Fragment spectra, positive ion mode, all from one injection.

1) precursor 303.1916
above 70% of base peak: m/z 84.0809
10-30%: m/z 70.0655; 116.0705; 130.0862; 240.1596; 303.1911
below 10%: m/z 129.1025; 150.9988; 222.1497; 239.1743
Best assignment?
Main product ions: 84.0809 C5H10N+, 70.0655 C4H8N+. C14H27N2O5+; most likely C14H26N2O5 as [M+H]+. No structure assigned. Class: Carboxylic acids and derivatives. Estimated probability 0.96. Eluted at 1.3 min.
Chance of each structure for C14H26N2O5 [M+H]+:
- 7% 8-[[(5S)-5-amino-5-carboxypentyl]amino]-8-oxooctanoic acid, NC(CCCCNC(=O)CCCCCCC(=O)O)C(=O)O (in silico)
- 6% 8-[[(1S)-5-amino-1-carboxypentyl]amino]-8-oxooctanoic acid, NCCCCC(NC(=O)CCCCCCC(=O)O)C(=O)O (in silico)
- 87% none of these

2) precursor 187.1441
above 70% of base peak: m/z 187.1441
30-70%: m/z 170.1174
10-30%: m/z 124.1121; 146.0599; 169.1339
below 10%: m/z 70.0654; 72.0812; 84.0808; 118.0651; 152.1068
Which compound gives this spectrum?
Main product ions: 170.1174 C9H16NO2+, 169.1339 C9H17N2O+, 124.1121 C8H14N+, 70.0654 C4H8N+. Ion formula C9H19N2O2+; adduct and structure open. Estimated probability 0.98. Eluted at 1.3 min.

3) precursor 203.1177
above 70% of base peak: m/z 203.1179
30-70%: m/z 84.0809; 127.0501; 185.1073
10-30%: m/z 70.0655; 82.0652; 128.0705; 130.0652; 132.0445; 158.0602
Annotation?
Peaks explained: 185.1073 C12H13N2+, 158.0602 C10H8NO+, 84.0809 C5H10N+, 82.0652 C5H8N+. Ion formula C12H15N2O+; adduct and structure open. Estimated probability 0.95. Eluted at 1.2 min.

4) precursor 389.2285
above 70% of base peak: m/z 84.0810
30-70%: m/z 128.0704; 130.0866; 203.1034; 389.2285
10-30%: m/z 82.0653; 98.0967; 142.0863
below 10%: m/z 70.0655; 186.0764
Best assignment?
Peaks explained: 203.1034 C8H15N2O4+, 128.0704 C6H10NO2+, 84.0810 C5H10N+. C18H33N2O7+; most likely C18H32N2O7 as [M+H]+. No structure assigned. Estimated probability 0.94. Eluted at 2.0 min.

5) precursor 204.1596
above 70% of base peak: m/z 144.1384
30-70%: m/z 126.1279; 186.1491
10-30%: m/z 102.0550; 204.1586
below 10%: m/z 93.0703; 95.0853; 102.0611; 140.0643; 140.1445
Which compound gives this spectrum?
Fragments: 144.1384 C8H18NO+, 126.1279 C8H16N+. C10H22NO3+; most likely C10H21NO3 as [M+H]+. No structure assigned. Estimated probability 0.98. Eluted at 1.9 min.

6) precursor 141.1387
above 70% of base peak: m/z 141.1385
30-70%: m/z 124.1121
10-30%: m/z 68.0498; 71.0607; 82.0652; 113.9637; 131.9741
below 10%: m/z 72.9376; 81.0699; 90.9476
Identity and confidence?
Fragments: 124.1121 C8H14N+, 82.0652 C5H8N+, 81.0699 C6H9+, 71.0607 C3H7N2+, 68.0498 C4H6N+. Ion formula C8H17N2+; adduct and structure open. Estimated probability 0.99. Eluted at 2.1 min.

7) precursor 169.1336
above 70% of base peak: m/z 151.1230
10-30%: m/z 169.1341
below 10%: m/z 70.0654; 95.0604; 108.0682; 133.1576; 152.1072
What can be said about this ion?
Peaks explained: 152.1072 C9H14NO+, 151.1230 C9H15N2+, 95.0604 C5H7N2+. C9H17N2O+; most likely C9H16N2O as [M+H]+. No structure assigned. Class: Azoles. Estimated probability 0.89. Eluted at 1.1 min.
Chance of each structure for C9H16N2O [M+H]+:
- 36% (2-pentyl-1H-imidazol-5-yl)methanol, CCCCCc1ncc(CO)[nH]1
- 6% 2-(2-butyl-1H-imidazol-5-yl)ethanol, CCCCc1ncc(CCO)[nH]1
- 4% (2-butyl-5-methyl-1H-imidazol-4-yl)methanol, CCCCc1nc(CO)c(C)[nH]1
- 3% 1-(2-butyl-1H-imidazol-5-yl)ethanol, CCCCc1ncc(C(C)O)[nH]1
- 51% none of these

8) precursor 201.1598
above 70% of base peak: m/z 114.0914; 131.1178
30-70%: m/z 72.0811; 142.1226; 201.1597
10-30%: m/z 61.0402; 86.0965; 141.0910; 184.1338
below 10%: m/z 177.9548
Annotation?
Main product ions: 131.1178 C6H15N2O+, 114.0914 C6H12NO+, 72.0811 C4H10N+. C10H21N2O2+; most likely C10H20N2O2 as [M+H]+. No structure assigned. Estimated probability 0.94. Eluted at 1.3 min.

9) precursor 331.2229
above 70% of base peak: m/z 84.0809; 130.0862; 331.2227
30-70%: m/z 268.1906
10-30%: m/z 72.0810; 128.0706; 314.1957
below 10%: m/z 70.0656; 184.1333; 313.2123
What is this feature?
Fragments: 268.1906 C15H26NO3+, 130.0862 C6H12NO2+, 84.0809 C5H10N+, 72.0810 C4H10N+. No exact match. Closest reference: Lys-C8:0, CCCCCCCC(=O)NC(CCCCN)C(=O)O ([M+H]+ 273.2173), shifted by +58.0055 (+C2H2O2). So [M+H]+ of C16H30N2O5. The formula is firmer than the structure. Eluted at 1.3 min.

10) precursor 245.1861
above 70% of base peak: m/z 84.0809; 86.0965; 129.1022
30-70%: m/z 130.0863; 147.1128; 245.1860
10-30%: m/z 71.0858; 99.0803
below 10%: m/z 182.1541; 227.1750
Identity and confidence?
Assigned ions: 147.1128 C6H15N2O2+, 130.0863 C6H12NO2+, 129.1022 C6H13N2O+, 99.0803 C6H11O+, 84.0809 C5H10N+, 71.0858 C5H11+. Level 3: C12H24N2O3 | [M+H]+ | CCCCCC(=O)NC(CCCCN)C(=O)O or isomer. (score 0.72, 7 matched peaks). Eluted at 1.6 min.

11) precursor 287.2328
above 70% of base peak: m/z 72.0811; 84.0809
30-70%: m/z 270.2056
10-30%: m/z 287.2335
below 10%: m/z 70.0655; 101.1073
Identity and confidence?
Peaks explained: 270.2056 C15H28NO3+, 84.0809 C5H10N+, 72.0811 C4H10N+. C15H31N2O3+; most likely C15H30N2O3 as [M+H]+. No structure assigned. Estimated probability 0.89. Eluted at 1.4 min.

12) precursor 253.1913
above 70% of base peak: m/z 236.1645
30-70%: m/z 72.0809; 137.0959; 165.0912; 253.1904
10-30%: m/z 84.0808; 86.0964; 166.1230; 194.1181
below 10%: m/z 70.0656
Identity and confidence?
Assigned ions: 236.1645 C14H22NO2+, 72.0809 C4H10N+. C14H25N2O2+; most likely C14H24N2O2 as [M+H]+. No structure assigned. Estimated probability 0.74. Eluted at 2.0 min.

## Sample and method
Source given for the study: environmental samples
MS platform: Q Exactive
Method: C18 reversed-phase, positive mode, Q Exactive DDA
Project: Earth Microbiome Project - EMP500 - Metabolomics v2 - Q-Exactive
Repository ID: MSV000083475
